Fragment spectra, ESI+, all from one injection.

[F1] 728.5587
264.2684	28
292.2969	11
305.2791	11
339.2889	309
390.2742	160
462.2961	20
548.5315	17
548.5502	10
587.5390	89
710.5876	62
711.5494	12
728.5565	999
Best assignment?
Composition C41H79NO7P+; not identified further. Likely class: Glycerophospholipids. Eluted at 9.6 min.
Peak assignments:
  264.2684 C18H34N+
  339.2889 C21H39O3+
  390.2742 C24H38O4+•
  462.2961 C23H45NO6P+
  587.5390 C39H71O3+
  728.5565 C41H79NO7P+ precursor

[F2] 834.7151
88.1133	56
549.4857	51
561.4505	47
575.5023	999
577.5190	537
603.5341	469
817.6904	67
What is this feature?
Not annotated. Eluted at 9.6 min.

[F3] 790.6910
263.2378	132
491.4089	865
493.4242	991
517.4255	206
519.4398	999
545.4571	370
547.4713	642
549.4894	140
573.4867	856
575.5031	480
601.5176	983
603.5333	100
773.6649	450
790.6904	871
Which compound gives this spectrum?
Level 3: TG 46:3 | C49H88O6 | [M+NH4]+. Only the total of carbons and double bonds is known. Eluted at 9.6 min.
Peak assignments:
  263.2378 C18H31O+
  491.4089 C31H55O4+
  493.4242 C31H57O4+
  517.4255 C33H57O4+
  519.4398 C33H59O4+
  545.4571 C35H61O4+
  547.4713 C35H63O4+
  549.4894 C35H65O4+
  573.4867 C37H65O4+
  575.5031 C37H67O4+
  601.5176 C39H69O4+
  603.5333 C39H71O4+
  773.6649 C49H89O6+ loss of NH3
  790.6904 C49H92NO6+ precursor

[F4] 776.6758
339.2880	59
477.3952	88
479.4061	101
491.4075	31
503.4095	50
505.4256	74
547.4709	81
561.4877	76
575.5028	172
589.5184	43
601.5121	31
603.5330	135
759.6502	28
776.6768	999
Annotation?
Level 3: TG 45:3 | C48H86O6 | [M+NH4]+. Eluted at 9.5 min.
Peak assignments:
  339.2880 C21H39O3+
  477.3952 C30H53O4+
  491.4075 C31H55O4+
  503.4095 C32H55O4+
  505.4256 C32H57O4+
  547.4709 C35H63O4+
  561.4877 C36H65O4+
  575.5028 C37H67O4+
  589.5184 C38H69O4+
  603.5330 C39H71O4+
  759.6502 C48H87O6+ loss of NH3
  776.6768 C48H90NO6+ precursor

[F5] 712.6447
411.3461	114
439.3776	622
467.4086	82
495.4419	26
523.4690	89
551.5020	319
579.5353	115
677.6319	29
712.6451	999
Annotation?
triacylglycerol; TG 40:0; C43H82O6; [M+NH4]+. Eluted at 9.5 min.
Peak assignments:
  411.3461 C25H47O4+
  439.3776 C27H51O4+
  467.4086 C29H55O4+
  495.4419 C31H59O4+
  523.4690 C33H63O4+
  551.5020 C35H67O4+
  579.5353 C37H71O4+
  712.6451 C43H86NO6+ precursor

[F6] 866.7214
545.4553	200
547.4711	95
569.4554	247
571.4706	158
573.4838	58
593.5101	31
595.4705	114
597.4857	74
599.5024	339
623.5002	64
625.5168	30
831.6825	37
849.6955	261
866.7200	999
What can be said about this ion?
triacylglycerol; TG 52:7; C55H92O6; [M+NH4]+. Sum composition; the individual chains are not resolved. Eluted at 9.7 min.
Peak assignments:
  545.4553 C35H61O4+
  547.4711 C35H63O4+
  569.4554 C37H61O4+
  571.4706 C37H63O4+
  595.4705 C39H63O4+
  597.4857 C39H65O4+
  599.5024 C39H67O4+
  623.5002 C41H67O4+
  625.5168 C41H69O4+
  831.6825 C55H91O5+ loss of H2O + NH3
  849.6955 C55H93O6+ loss of NH3
  866.7200 C55H96NO6+ precursor

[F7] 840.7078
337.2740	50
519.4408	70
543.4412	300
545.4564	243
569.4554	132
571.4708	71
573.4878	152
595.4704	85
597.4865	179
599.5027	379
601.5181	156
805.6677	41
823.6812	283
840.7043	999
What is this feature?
Level 3: TG 50:6 | C53H90O6 | [M+NH4]+. Eluted at 9.6 min.
Peak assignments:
  337.2740 C21H37O3+
  519.4408 C33H59O4+
  543.4412 C35H59O4+
  545.4564 C35H61O4+
  569.4554 C37H61O4+
  571.4708 C37H63O4+
  573.4878 C37H65O4+
  595.4704 C39H63O4+
  597.4865 C39H65O4+
  599.5027 C39H67O4+
  601.5181 C39H69O4+
  805.6677 C53H89O5+ loss of H2O + NH3
  823.6812 C53H91O6+ loss of NH3
  840.7043 C53H94NO6+ precursor

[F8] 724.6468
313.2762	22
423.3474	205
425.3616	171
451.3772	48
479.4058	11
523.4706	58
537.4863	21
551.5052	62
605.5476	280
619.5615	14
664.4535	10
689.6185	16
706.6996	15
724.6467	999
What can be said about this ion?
triacylglycerol; TG 41:1; C44H82O6; [M+NH4]+. Eluted at 9.5 min.
Peak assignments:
  423.3474 C26H47O4+
  425.3616 C26H49O4+
  451.3772 C28H51O4+
  523.4706 C33H63O4+
  537.4863 C34H65O4+
  551.5052 C35H67O4+
  605.5476 C39H73O4+
  724.6467 C44H86NO6+ precursor

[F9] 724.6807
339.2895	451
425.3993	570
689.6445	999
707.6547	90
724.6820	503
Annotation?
Level 3: DG 18:1_24:0 | C45H86O5 | [M+NH4]+. Eluted at 9.7 min.
Peak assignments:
  339.2895 C21H39O3+
  425.3993 C27H53O3+
  689.6445 C45H85O4+ loss of H2O + NH3
  707.6547 C45H87O5+ loss of NH3
  724.6820 C45H90NO5+ precursor

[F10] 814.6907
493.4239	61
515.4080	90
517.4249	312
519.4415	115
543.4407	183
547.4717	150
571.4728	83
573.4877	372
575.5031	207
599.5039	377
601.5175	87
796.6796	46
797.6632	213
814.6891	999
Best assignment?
Lipid: TG 48:5 (C51H88O6, [M+NH4]+). Eluted at 9.5 min.
Peak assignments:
  493.4239 C31H57O4+
  515.4080 C33H55O4+
  517.4249 C33H57O4+
  519.4415 C33H59O4+
  543.4407 C35H59O4+
  547.4717 C35H63O4+
  571.4728 C37H63O4+
  573.4877 C37H65O4+
  575.5031 C37H67O4+
  599.5039 C39H67O4+
  601.5175 C39H69O4+
  796.6796 C51H90NO5+ loss of H2O
  797.6632 C51H89O6+ loss of NH3
  814.6891 C51H92NO6+ precursor

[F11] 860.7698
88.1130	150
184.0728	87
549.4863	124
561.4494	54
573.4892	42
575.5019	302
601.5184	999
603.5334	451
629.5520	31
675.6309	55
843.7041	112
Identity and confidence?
Composition C54H102NO6+; not identified further. Likely class: Glycerolipids. Eluted at 9.7 min.
Peak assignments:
  549.4863 C35H65O4+
  561.4494 C35H61O5+
  573.4892 C37H65O4+
  575.5019 C37H67O4+
  601.5184 C39H69O4+
  603.5334 C39H71O4+
  675.6309 C44H83O4+

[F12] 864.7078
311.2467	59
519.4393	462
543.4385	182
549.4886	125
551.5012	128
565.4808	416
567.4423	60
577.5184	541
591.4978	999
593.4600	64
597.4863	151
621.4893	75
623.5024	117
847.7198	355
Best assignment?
Best ion formula, uncertain: C55H94NO6+. Eluted at 9.6 min.
Peak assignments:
  519.4393 C33H59O4+
  543.4385 C35H59O4+
  549.4886 C35H65O4+
  551.5012 C35H67O4+
  565.4808 C35H65O5+
  567.4423 C37H59O4+
  577.5184 C37H69O4+
  591.4978 C37H67O5+
  593.4600 C39H61O4+
  597.4863 C39H65O4+
  621.4893 C41H65O4+
  623.5024 C41H67O4+

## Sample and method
Sample origin: Mus musculus
Study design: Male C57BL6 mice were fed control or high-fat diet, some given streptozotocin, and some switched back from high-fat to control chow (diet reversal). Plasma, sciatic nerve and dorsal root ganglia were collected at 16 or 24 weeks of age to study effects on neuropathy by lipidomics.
Material: sciatic nerve
Time: 24 weeks of age
Strain: C57BL/6
Treatment: high-fat diet
Title: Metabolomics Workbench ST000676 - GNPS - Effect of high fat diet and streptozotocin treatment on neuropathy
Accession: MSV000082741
